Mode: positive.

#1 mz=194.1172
Abundant, > 20 %: [89.0603	135.0439 [C8H7O2+ (loss of C3H9N)]	194.1174 [C11H16NO2+ (precursor)]]
Less abundant, 5–20 %: [85.0663	100.0253	107.0503 [C7H7O+ (loss of C4H9NO)]	118.0360	121.1023 [C9H13+ (loss of C2H3NO2)]	133.0869	137.1334	149.9632	151.0993	172.9788	188.9267]
Low abundance, ≤ 5 %: [81.0711 [C6H9+]	95.0867 [C7H11+ (loss of C4H5NO2)]	125.9654	135.0810 [C9H11O+ (loss of C2H5NO)]	135.1176 [C10H15+ (loss of CHNO2)]	177.0929	177.1290	177.1653]
Ion formula C11H16NO2+; adduct and structure open. (p = 0.99). Retention time: 7 s.

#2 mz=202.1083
Abundant, > 20 %: [161.0823 [C8H9N4+ (loss of C2H3N)]	179.0926]
Less abundant, 5–20 %: [114.0561	161.0968	162.0871	202.1106 [C10H12N5+ (precursor)]]
Low abundance, ≤ 5 %: [81.0709	114.1075	147.1177	180.0981	182.1728]
Ion formula C10H12N5+; adduct and structure open. (p = 0.99). Retention time: 14 s.

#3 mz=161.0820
Abundant, > 20 %: [93.0451 [C5H5N2+ (loss of C3H4N2)]	120.0558 [C6H6N3+ (loss of C2H3N)]	121.0642 [C6H7N3+•]	161.0820 [C8H9N4+ (precursor)]]
Less abundant, 5–20 %: [79.0296 [C4H3N2+ (loss of C4H6N2)]	92.0499 [C6H6N+ (loss of C2H3N3)]	95.0607 [C5H7N2+ (loss of C3H2N2)]	96.0447	107.0605 [C6H7N2+ (loss of C2H2N2)]	111.0555	119.0605 [C7H7N2+ (loss of CH2N2)]	134.0712 [C7H8N3+ (loss of HCN)]]
Low abundance, ≤ 5 %: [78.0342	80.0501	81.0452	94.0404	94.0475	94.0536	105.0449	108.0560 [C5H6N3+ (loss of C3H3N)]	136.0504	144.0556]
Ion formula C8H9N4+; adduct and structure open. (p = 1.00). Retention time: 15 s.

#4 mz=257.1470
Abundant, > 20 %: [140.0681 [C5H11NNaO2+]]
Less abundant, 5–20 %: [123.1184	141.0731	197.8936	215.9045	234.9565	253.8811]
Low abundance, ≤ 5 %: [140.1444	217.9620	233.8957	241.8838]
Ion formula C10H22N2NaO4+; adduct and structure open. (p = 0.96). Retention time: 38 s.

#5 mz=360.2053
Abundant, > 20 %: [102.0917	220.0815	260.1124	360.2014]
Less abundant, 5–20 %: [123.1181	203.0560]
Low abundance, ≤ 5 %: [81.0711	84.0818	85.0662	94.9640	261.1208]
Not annotated. Retention time: 60 s.

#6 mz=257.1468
Abundant, > 20 %: [140.0681 [C5H11NNaO2+]]
Less abundant, 5–20 %: [234.9552]
Low abundance, ≤ 5 %: [84.9608	141.0729	194.9447	200.9210	217.9609	233.8956	257.1497 [C10H22N2NaO4+ (precursor)]]
Ion formula C10H22N2NaO4+; adduct and structure open. Class: Carboxylic acids and derivatives. (p = 0.96). Retention time: 70 s.

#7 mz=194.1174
Abundant, > 20 %: [135.0440 [C8H7O2+ (loss of C3H9N)]	194.1174 [C11H16NO2+ (precursor)]]
Low abundance, ≤ 5 %: [89.0601	107.0493 [C7H7O+ (loss of C4H9NO)]	109.9602	113.9649	133.0874	136.0473	141.9706	142.9799	149.9630	170.9731	171.0395	172.9547]
Ion formula C11H16NO2+; adduct and structure open. (p = 0.99). Retention time: 79 s.

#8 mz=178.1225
Abundant, > 20 %: [119.0493 [C8H7O+ (loss of C3H9N)]	178.1224 [C11H16NO+ (precursor)]]
Less abundant, 5–20 %: [91.0546 [C7H7+ (loss of C4H9NO)]	174.9847]
Low abundance, ≤ 5 %: [88.0229	98.9857	120.0540	121.0661 [C8H9O+ (loss of C3H7N)]	147.0459	155.9746	156.9759	161.0613	172.9550]
Ion formula C11H16NO+; adduct and structure open. (p = 1.00). Retention time: 107 s.

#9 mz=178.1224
Abundant, > 20 %: [119.0493 [C8H7O+ (loss of C3H9N)]	178.1224 [C11H16NO+ (precursor)]]
Less abundant, 5–20 %: [91.0557	155.9746	174.9848]
Low abundance, ≤ 5 %: [88.0229	92.0586	118.0879	120.0541	121.0662	132.9603	147.0459	161.0603	172.9544]
Ion formula C11H16NO+; adduct and structure open. (p = 1.00). Retention time: 129 s.

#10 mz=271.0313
Abundant, > 20 %: [108.0447 [C6H6NO+]	156.0113 [C6H6NO2S+ from *S(=O)(=O)c1ccc(N)cc1]]
Less abundant, 5–20 %: [92.0499 [C6H6N+ from *c1ccc(N)cc1]	157.0148	271.0315 [C9H11N4O2S2+ (precursor)]]
Low abundance, ≤ 5 %: [109.0480	110.0602	116.0279 [C3H6N3S+]	158.0067]
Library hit: sulfamethizole; C9H10N4O2S2; [M+H]+; Cc1nnc(NS(=O)(=O)c2ccc(N)cc2)s1. Stereochemistry is not determined. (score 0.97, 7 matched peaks). Retention time: 131 s.

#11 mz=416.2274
Abundant, > 20 %: [123.1169 [C9H15+]	159.0650 [C7H11O4+]	202.1072 [C9H16NO4+]	216.1228 [C10H18NO4+]	416.2273 [C20H34NO8+ (precursor)]]
Less abundant, 5–20 %: [81.0704 [C6H9+]	84.0813 [C5H10N+]	99.0444 [C5H7O2+]	102.0917 [C5H12NO+]	115.0391 [C5H7O3+]	145.0494 [C6H9O4+]	203.1105	217.1262]
Low abundance, ≤ 5 %: [95.0860	124.1202	162.0759	176.0915 [C7H14NO4+]	228.1231	242.1387]
Ion C20H34NO8+, likely [M+H]+ of C20H33NO8; structure open. (p = 0.96). Retention time: 132 s.

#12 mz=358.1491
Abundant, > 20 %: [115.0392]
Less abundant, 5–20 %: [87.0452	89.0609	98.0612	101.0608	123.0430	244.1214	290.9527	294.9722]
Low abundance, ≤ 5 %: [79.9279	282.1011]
Unassigned. Retention time: 156 s.

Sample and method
Organism: Homo sapiens
Instrument: Q Exactive
Preparation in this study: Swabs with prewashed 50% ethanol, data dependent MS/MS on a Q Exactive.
Extract: 50% ethanol swab
Material: skin or object surface swab
Data set: MS Group 4 Person 4.1 through 4.4
MassIVE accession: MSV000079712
